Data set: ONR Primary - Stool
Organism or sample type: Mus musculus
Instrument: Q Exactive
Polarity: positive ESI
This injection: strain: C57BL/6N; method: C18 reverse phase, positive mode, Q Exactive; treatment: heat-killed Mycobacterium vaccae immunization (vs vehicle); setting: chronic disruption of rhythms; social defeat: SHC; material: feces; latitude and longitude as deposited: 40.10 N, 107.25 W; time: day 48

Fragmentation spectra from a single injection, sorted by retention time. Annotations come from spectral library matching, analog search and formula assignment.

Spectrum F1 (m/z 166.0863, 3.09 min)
strong (>30%): 106.0651 [C7H8N+ (loss of C2H4O2)] 166.0862 [C9H12NO2+ (precursor)]
medium (5-30%): 84.9598 120.0809 [C8H10N+ (loss of CH2O2)] 142.9668 148.0755 [C9H10NO+ (loss of H2O)]
weak (<5%): 75.9532 93.0699 95.0854 [C7H11+ (loss of C2HNO2)] 102.9701 107.0728 [C7H9N+•] 120.9811 124.0755 [C7H10NO+ (loss of C2H2O)] 124.0868
Call: Likely formula C9H11NO2 ([M+H]+, ion C9H12NO2+). Confidence 0.92.
Candidates for C9H11NO2 [M+H]+, with the chance of each: 3-(4-Aminophenyl)propionic acid, Nc1ccc(CCC(=O)O)cc1 25% | 3-(3-aminophenyl)propanoic acid, Nc1cccc(CCC(=O)O)c1 3% | not listed 72%

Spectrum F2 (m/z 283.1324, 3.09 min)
strong (>30%): 107.0491 [C7H7O+] 123.0441 [C7H7O2+] 149.0596 [C9H9O2+] 283.1339 [C18H19O3+ (precursor)]
medium (5-30%): 121.0652 [C8H9O+] 133.0649 [C9H9O+] 147.0797 [C10H11O+] 159.0807 [C11H11O+] 163.0746 [C10H11O2+] 173.0956 [C12H13O+] 175.0749 [C11H11O2+]
weak (<5%): 84.0805 117.0700 145.0650 [C10H9O+] 177.0909
Call: Ion formula C18H19O3+; adduct and structure open. Confidence 0.99.

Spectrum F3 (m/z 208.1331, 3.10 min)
strong (>30%): 108.0810 [C7H10N+] 208.1329 [C12H18NO2+ (precursor)]
medium (5-30%): 84.9598 86.0330 101.0597 [C5H9O2+] 114.9029 122.0964 [C8H12N+ (loss of C4H6O2)] 149.0601 [C9H9O2+ (loss of C3H9N)] 198.2184
Call: Ion formula C12H18NO2+; adduct and structure open. Confidence 0.99.

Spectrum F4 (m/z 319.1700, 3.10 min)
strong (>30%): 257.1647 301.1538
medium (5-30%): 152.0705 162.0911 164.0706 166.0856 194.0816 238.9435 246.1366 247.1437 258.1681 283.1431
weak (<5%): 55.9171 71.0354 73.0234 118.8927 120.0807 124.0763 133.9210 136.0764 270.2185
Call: Unknown.

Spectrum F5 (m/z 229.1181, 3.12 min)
strong (>30%): 110.0599 [C6H8NO+] 127.0865 [C6H11N2O+] 151.0864 [C8H11N2O+ (loss of C2H6O3)] 152.0705 [C8H10NO2+ (loss of C2H7NO2)] 169.0972 [C8H13N2O2+ (loss of C2H4O2)] 211.1076 [C10H15N2O3+ (loss of H2O)]
medium (5-30%): 70.0653 [C4H8N+] 82.0652 [C5H8N+] 109.0760 [C6H9N2+] 128.0703 [C6H10NO2+] 229.1194 [C10H17N2O4+ (precursor)]
weak (<5%): 88.9081 95.0854 [C7H11+] 183.2138
Call: Ion formula C10H17N2O4+; adduct and structure open. Confidence 1.00.
Candidates for C10H18N2O5 [M+H-H2O]+, with the chance of each: CC(=O)NC1C(O)OC(C)C(O)C1NC(C)=O 5% | 2,4-diacetamido-2,4,6-trideoxy-altrose, CC(=O)NC1C(C)OC(O)C(NC(C)=O)C1O 5% | not listed 90%

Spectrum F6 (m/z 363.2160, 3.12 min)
strong (>30%): 193.1222 [C12H17O2+] 363.2172 [C21H31O5+ (precursor)]
medium (5-30%): 105.0699 [C8H9+] 119.0856 [C9H11+] 147.1172 [C11H15+]
weak (<5%): 81.0701 [C6H9+] 215.1059
Call: Likely formula C21H30O5 ([M+H]+, ion C21H31O5+). Confidence 0.73.

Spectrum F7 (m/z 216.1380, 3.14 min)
strong (>30%): 201.1146 [C13H15NO+•] 216.1381 [C14H18NO+ (precursor)]
medium (5-30%): 188.1066 [C12H14NO+ (loss of C2H4)]
weak (<5%): 91.9116 127.9492 173.0826 180.8421 214.1808
Call: Ion formula C14H18NO+; adduct and structure open. Confidence 0.93.

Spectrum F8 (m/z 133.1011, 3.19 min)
strong (>30%): 91.0542 [C7H7+ (loss of C3H6)] 105.0699 [C8H9+ (loss of C2H4)] 133.1011 [C10H13+ (precursor)]
medium (5-30%): 131.0856
weak (<5%): 55.0546 67.0546 79.0542 [C6H7+ (loss of C4H6)] 106.0731
Call: Ion formula C10H13+; adduct and structure open. Confidence 1.00.

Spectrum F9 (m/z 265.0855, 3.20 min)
strong (>30%): 247.0751 [C17H11O2+ (loss of H2O)] 265.0853 [C17H13O3+ (precursor)]
medium (5-30%): 101.0596 166.1223 180.8243 237.0900 [C16H13O2+ (loss of CO)]
weak (<5%): 59.0494 151.1118 248.0764
Call: Ion formula C17H13O3+; adduct and structure open. Confidence 1.00.

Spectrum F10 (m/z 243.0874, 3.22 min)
strong (>30%): 243.0875 [C12H11N4O2+ (precursor)]
medium (5-30%): 172.0868 [C10H10N3+ (loss of C2HNO2)] 216.0768 [C11H10N3O2+ (loss of HCN)]
weak (<5%): 174.1026 190.0970 197.1317 198.0655 [C11H8N3O+ (loss of CH3NO)] 200.0817 [C11H10N3O+ (loss of HNCO)] 218.0918 225.1633
Call: [M+H]+, C12H10N4O2, Cc1cc2nc3nc(O)nc(O)c3nc2cc1C, lumichrome [level 2] A positional isomer or stereoisomer could give the same spectrum.

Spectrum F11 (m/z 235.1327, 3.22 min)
strong (>30%): 93.0698 [C7H9+] 121.0647 [C8H9O+] 175.1117 [C12H15O+ (loss of C2H4O2)] 199.1115 [C14H15O+ (loss of 2 H2O)] 217.1227 [C14H17O2+ (loss of H2O)] 235.1324 [C14H19O3+ (precursor)]
medium (5-30%): 79.0546 [C6H7+] 81.0701 [C6H9+] 95.0492 [C6H7O+] 97.0650 [C6H9O+] 105.0698 [C8H9+] 107.0490 [C7H7O+] 107.0852 [C8H11+] 109.0648 [C7H9O+] 119.0853 [C9H11+] 123.0442 [C7H7O2+] 127.0759 [C7H11O2+] 135.0799 [C9H11O+] 137.0594 [C8H9O2+ (loss of C6H10O)] 139.0755 [C8H11O2+ (loss of C6H8O)] 143.0856 [C11H11+ (loss of C3H8O3)] 147.0803 [C10H11O+ (loss of C4H8O2)] 147.1167 [C11H15+ (loss of C3H4O3)] 157.1012 [C12H13+ (loss of C2H6O3)] 171.1170 [C13H15+ (loss of CH2O2 + H2O)] 189.1270 [C13H17O+ (loss of CH2O2)]
weak (<5%): 67.0546 [C5H7+] 69.0701 [C5H9+] 75.9278 86.1067 95.0857 [C7H11+] 133.0650 [C9H9O+] 145.1023 157.8204 175.1464 180.0444
Call: Ion formula C14H19O3+; adduct and structure open. Confidence 1.00.

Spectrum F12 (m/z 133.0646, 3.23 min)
strong (>30%): 105.0698 [C8H9+ (loss of CO)] 133.0647 [C9H9O+ (precursor)]
medium (5-30%): 91.0543 [C7H7+ (loss of C2H2O)]
weak (<5%): 64.9621 71.8781 74.0239 79.0541 [C6H7+ (loss of C3H2O)] 86.0965 91.9124 115.0539 [C9H7+ (loss of H2O)]
Call: Ion formula C9H9O+; adduct and structure open. Confidence 1.00.
